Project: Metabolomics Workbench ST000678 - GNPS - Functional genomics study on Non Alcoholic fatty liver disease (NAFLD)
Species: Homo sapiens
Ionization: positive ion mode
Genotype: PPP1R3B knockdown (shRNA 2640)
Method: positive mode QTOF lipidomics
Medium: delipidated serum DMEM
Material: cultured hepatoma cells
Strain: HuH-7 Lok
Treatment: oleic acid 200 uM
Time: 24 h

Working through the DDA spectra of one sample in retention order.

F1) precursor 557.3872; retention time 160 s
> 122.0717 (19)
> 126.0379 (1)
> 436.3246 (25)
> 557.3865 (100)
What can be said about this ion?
C32H53N4O2S+; most likely C32H53N4O2S as [M]+. No structure assigned. Likely class: Diazines.
Structure candidates for C32H53N4O2S [M]+, most likely first: CCCCCCCCC=CCCCCCCCCCC(=O)OCCc1sc[n+](Cc2cnc(C)nc2N)c1C (in silico): 0.12 | CCCCCCCCC=CCCCCCCCCCC(=O)Nc1nc(C)ncc1C[n+]1csc(CCO)c1C (in silico): 0.08 | other: 0.80
Fragment ions: 557.3865: precursor | 436.3246: C26H46NO2S+ | 122.0717: C6H8N3+

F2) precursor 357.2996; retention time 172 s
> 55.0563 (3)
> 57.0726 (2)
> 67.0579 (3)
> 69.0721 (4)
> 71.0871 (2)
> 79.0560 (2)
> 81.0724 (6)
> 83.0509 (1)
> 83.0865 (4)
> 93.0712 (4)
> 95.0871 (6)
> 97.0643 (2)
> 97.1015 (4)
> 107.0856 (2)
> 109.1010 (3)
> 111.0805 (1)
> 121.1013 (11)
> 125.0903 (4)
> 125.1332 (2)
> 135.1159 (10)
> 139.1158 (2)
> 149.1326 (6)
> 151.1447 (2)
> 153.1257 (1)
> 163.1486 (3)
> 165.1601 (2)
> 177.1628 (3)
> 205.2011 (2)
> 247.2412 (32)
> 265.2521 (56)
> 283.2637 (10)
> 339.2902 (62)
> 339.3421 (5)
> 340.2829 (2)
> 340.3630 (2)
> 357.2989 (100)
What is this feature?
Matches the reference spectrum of MG 18:1: C21H40O4, ion [M+H]+. Belongs to monoacylglycerol.
Fragment ions: 357.2989: precursor | 339.2902: C21H39O3+ loss of H2O | 283.2637: C18H35O2+ loss of C3H6O2 | 265.2521: C18H33O+ loss of C3H8O3 | 247.2412: C18H31+ | 177.1628: C13H21+ | 163.1486: C12H19+ | 149.1326: C11H17+ | 135.1159: C10H15+ | 125.1332: C9H17+ | 121.1013: C9H13+ | 111.0805: C7H11O+ | 109.1010: C8H13+ | 107.0856: C8H11+ | 97.1015: C7H13+ | 97.0643: C6H9O+ | 83.0865: C6H11+

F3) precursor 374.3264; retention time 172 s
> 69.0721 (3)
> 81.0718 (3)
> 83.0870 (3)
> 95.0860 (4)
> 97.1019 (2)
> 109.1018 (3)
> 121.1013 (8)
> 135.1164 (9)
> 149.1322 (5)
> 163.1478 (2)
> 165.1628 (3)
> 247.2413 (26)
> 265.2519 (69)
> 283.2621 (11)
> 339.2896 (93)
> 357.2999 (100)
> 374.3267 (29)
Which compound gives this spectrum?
[M+NH4]+ of MG 18:1, C21H40O4.
Fragment ions: 374.3267: precursor | 357.2999: C21H41O4+ loss of NH3 | 339.2896: C21H39O3+ loss of H2O + NH3 | 283.2621: C18H35O2+ loss of C3H9NO2 | 265.2519: C18H33O+ | 247.2413: C18H31+ | 149.1322: C11H17+ | 135.1164: C10H15+ | 121.1013: C9H13+ | 95.0860: C7H11+

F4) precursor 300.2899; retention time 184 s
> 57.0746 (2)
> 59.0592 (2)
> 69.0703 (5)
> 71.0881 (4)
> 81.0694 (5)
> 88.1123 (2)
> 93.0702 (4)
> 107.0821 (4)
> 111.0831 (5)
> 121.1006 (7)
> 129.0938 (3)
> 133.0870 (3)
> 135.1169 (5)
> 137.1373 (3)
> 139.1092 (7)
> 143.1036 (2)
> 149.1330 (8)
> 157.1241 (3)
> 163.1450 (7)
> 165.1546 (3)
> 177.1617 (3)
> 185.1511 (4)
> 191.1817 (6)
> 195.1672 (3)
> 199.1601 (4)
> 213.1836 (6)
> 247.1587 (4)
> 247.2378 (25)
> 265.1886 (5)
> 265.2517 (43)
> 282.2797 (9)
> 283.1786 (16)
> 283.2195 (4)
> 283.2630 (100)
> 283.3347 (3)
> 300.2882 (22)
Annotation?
Ion formula C18H38NO2+; adduct and structure open.
Fragment ions: 300.2882: precursor | 283.2630: C18H35O2+ loss of NH3 | 282.2797: C18H36NO+ loss of H2O | 265.2517: C18H33O+ loss of H2O + NH3 | 213.1836: C13H25O2+ loss of C5H13N | 149.1330: C11H17+ | 135.1169: C10H15+ | 121.1006: C9H13+ | 81.0694: C6H9+ | 69.0703: C5H9+

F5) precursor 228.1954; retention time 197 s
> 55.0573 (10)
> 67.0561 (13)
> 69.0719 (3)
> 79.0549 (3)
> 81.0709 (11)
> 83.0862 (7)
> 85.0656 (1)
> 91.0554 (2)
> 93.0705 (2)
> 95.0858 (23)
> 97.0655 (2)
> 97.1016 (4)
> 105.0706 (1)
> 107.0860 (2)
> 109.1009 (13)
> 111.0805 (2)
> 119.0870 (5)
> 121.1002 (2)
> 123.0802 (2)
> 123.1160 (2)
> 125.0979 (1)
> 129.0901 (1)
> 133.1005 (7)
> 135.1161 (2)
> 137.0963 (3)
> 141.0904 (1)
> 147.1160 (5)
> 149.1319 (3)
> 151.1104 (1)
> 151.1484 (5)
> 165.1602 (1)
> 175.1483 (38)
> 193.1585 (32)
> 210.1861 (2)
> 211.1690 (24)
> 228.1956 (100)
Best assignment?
Ion formula C13H26NO2+; adduct and structure open. Likely class: Fatty Acyls.
Fragment ions: 228.1956: precursor | 211.1690: C13H23O2+ loss of NH3 | 210.1861: C13H24NO+ loss of H2O | 193.1585: C13H21O+ loss of H2O + NH3 | 175.1483: C13H19+ loss of 2 H2O + NH3 | 151.1484: C11H19+ loss of C2H7NO2 | 149.1319: C11H17+ loss of C2H9NO2 | 147.1160: C11H15+ loss of C2H11NO2 | 135.1161: C10H15+ loss of C3H11NO2 | 133.1005: C10H13+ loss of C3H13NO2 | 123.1160: C9H15+ | 123.0802: C8H11O+ | 121.1002: C9H13+ | 111.0805: C7H11O+ | 109.1009: C8H13+ | 107.0860: C8H11+ | 97.1016: C7H13+ | 97.0655: C6H9O+ | 95.0858: C7H11+ | 93.0705: C7H9+ | 91.0554: C7H7+ | 83.0862: C6H11+ | 81.0709: C6H9+ | 79.0549: C6H7+

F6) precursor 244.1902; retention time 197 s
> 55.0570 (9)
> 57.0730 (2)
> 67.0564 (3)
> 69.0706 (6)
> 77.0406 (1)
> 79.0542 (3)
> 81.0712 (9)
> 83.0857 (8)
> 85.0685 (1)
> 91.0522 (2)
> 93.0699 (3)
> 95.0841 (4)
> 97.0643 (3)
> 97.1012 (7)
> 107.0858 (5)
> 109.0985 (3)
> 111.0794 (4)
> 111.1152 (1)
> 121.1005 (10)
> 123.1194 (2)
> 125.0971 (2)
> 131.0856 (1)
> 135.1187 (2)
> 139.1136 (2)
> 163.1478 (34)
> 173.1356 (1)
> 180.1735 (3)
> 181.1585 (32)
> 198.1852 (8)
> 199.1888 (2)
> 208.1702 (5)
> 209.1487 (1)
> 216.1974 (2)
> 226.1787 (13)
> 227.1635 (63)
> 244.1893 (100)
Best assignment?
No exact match. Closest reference: Brassylic acid, O=C(O)CCCCCCCCCCCC(=O)O ([M+H]+ 245.1747), shifted by -0.9840 (+HN -O). Ion C13H26NO3+, neutral C13H25NO3. Treat the relationship as a lead only.
Fragment ions: 244.1893: precursor | 227.1635: C13H23O3+ loss of NH3 | 226.1787: C13H24NO2+ loss of H2O | 208.1702: C13H22NO+ loss of 2 H2O | 198.1852: C12H24NO+ loss of CH2O2 | 181.1585: C12H21O+ loss of CH5NO2 | 180.1735: C12H22N+ loss of CH2O2 + H2O | 163.1478: C12H19+ loss of CH7NO3 | 131.0856: C10H11+ | 125.0971: C8H13O+ | 121.1005: C9H13+ | 111.0794: C7H11O+ | 107.0858: C8H11+ | 97.1012: C7H13+ | 97.0643: C6H9O+ | 93.0699: C7H9+ | 83.0857: C6H11+ | 79.0542: C6H7+ | 69.0706: C5H9+

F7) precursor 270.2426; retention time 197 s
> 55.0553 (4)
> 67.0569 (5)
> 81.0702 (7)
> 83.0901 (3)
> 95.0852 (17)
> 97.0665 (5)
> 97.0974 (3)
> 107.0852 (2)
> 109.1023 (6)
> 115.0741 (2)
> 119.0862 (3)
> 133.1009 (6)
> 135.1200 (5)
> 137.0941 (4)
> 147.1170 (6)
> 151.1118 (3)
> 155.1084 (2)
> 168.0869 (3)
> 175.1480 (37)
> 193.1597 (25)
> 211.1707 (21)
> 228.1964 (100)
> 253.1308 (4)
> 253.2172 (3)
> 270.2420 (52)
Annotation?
Ion formula C16H32NO2+; adduct and structure open.
Fragment ions: 270.2420: precursor | 228.1964: C13H26NO2+ loss of C3H6 | 211.1707: C13H23O2+ loss of C3H9N | 193.1597: C13H21O+ loss of C3H11NO | 175.1480: C13H19+ loss of C3H13NO2 | 147.1170: C11H15+ | 133.1009: C10H13+ | 109.1023: C8H13+ | 95.0852: C7H11+ | 81.0702: C6H9+ | 55.0553: C4H7+

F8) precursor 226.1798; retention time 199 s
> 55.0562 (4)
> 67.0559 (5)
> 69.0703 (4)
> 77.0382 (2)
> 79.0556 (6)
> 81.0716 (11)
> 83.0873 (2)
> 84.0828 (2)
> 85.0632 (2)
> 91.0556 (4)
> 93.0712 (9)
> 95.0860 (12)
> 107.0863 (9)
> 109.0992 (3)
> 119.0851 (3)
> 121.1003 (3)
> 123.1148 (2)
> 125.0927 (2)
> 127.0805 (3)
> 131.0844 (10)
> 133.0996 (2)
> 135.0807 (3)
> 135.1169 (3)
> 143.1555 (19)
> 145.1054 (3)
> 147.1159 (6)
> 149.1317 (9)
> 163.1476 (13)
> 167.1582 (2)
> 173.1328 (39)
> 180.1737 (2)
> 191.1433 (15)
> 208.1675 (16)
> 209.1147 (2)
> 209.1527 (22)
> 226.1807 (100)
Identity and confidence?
Ion formula C13H24NO2+; adduct and structure open.
Fragment ions: 226.1807: precursor | 209.1527: C13H21O2+ loss of NH3 | 191.1433: C13H19O+ loss of H2O + NH3 | 180.1737: C12H22N+ loss of CH2O2 | 173.1328: C13H17+ loss of 2 H2O + NH3 | 163.1476: C12H19+ loss of CH5NO2 | 149.1317: C11H17+ loss of C2H7NO2 | 147.1159: C11H15+ loss of C2H9NO2 | 135.1169: C10H15+ loss of C3H9NO2 | 131.0844: C10H11+ loss of C3H13NO2 | 121.1003: C9H13+ | 119.0851: C9H11+ | 107.0863: C8H11+ | 95.0860: C7H11+ | 77.0382: C6H5+ | 69.0703: C5H9+

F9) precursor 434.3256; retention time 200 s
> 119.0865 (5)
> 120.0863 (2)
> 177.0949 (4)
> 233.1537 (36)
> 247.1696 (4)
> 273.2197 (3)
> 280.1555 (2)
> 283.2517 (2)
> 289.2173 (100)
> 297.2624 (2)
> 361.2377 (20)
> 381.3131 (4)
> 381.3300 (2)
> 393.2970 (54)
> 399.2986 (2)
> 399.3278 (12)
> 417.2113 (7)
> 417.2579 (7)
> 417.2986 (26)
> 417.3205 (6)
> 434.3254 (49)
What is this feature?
Ion formula C26H44NO4+; adduct and structure open.
Fragment ions: 434.3254: precursor | 417.2986: C26H41O4+ loss of NH3 | 361.2377: C22H33O4+ loss of C4H11N | 289.2173: C19H29O2+ | 233.1537: C15H21O2+ | 119.0865: C9H11+

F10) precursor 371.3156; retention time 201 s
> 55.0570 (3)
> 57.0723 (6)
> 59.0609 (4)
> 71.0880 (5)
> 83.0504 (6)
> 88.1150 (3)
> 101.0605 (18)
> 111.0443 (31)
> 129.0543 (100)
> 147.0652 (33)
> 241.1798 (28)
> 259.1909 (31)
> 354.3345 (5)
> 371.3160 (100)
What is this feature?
Ion formula C22H43O4+; adduct and structure open. Likely class: Fatty Acyls.
Fragment ions: 371.3160: precursor | 259.1909: C14H27O4+ | 241.1798: C14H25O3+ | 147.0652: C6H11O4+ | 129.0543: C6H9O3+ | 111.0443: C6H7O2+ | 101.0605: C5H9O2+

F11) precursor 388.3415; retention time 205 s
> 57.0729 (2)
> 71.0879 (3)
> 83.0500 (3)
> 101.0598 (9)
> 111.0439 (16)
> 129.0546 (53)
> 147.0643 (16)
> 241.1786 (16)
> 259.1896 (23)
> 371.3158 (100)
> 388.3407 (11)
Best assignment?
Ion formula C22H46NO4+; adduct and structure open. Likely class: Fatty Acyls.
Fragment ions: 388.3407: precursor | 371.3158: C22H43O4+ loss of NH3 | 259.1896: C14H27O4+ | 147.0643: C6H11O4+ | 129.0546: C6H9O3+ | 111.0439: C6H7O2+ | 101.0598: C5H9O2+

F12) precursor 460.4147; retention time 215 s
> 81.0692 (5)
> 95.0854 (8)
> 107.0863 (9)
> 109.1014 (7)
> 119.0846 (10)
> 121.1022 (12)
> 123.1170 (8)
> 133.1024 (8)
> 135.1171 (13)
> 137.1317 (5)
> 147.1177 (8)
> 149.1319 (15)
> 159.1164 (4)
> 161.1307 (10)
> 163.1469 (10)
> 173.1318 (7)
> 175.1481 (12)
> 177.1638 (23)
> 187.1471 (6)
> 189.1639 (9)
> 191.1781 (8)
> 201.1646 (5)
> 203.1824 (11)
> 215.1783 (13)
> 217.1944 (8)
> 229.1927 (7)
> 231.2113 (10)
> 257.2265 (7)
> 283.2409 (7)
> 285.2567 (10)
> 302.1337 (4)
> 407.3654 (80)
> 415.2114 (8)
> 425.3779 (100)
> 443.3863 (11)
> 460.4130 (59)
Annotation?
C30H54NO2+; most likely C30H50O2 as [M+NH4]+. No structure assigned. Likely class: Prenol lipids.
Structure candidates for C30H50O2 [M+NH4]+, most likely first: diepoxysqualene, CC(=CCCC=C(C)CCC=C(C)CCC1OC1(C)C)CCC=C(C)CCC1OC1(C)C: 0.21 | CC(=CCCC=C(C)CCC1OC1(C)C)CCC=C(C)CCC=C(C)CCC1OC1(C)C: 0.04 | Lup-20(29)-ene-2alpha,3beta-diol, C=C(C)C1CCC2(C)CCC3(C)C(CCC4C5(C)CC(O)C(O)C(C)(C)C5CCC43C)C12: 0.03 | other: 0.72
Fragment ions: 460.4130: precursor | 443.3863: C30H51O2+ loss of NH3 | 425.3779: C30H49O+ loss of H2O + NH3 | 407.3654: C30H47+ loss of 2 H2O + NH3 | 285.2567: C21H33+ | 257.2265: C19H29+ | 231.2113: C17H27+ | 217.1944: C16H25+ | 215.1783: C16H23+ | 201.1646: C15H21+ | 191.1781: C14H23+ | 189.1639: C14H21+ | 187.1471: C14H19+ | 177.1638: C13H21+ | 175.1481: C13H19+ | 173.1318: C13H17+ | 159.1164: C12H15+ | 149.1319: C11H17+ | 147.1177: C11H15+ | 137.1317: C10H17+ | 135.1171: C10H15+ | 133.1024: C10H13+ | 123.1170: C9H15+ | 121.1022: C9H13+ | 119.0846: C9H11+ | 109.1014: C8H13+ | 107.0863: C8H11+ | 95.0854: C7H11+ | 81.0692: C6H9+
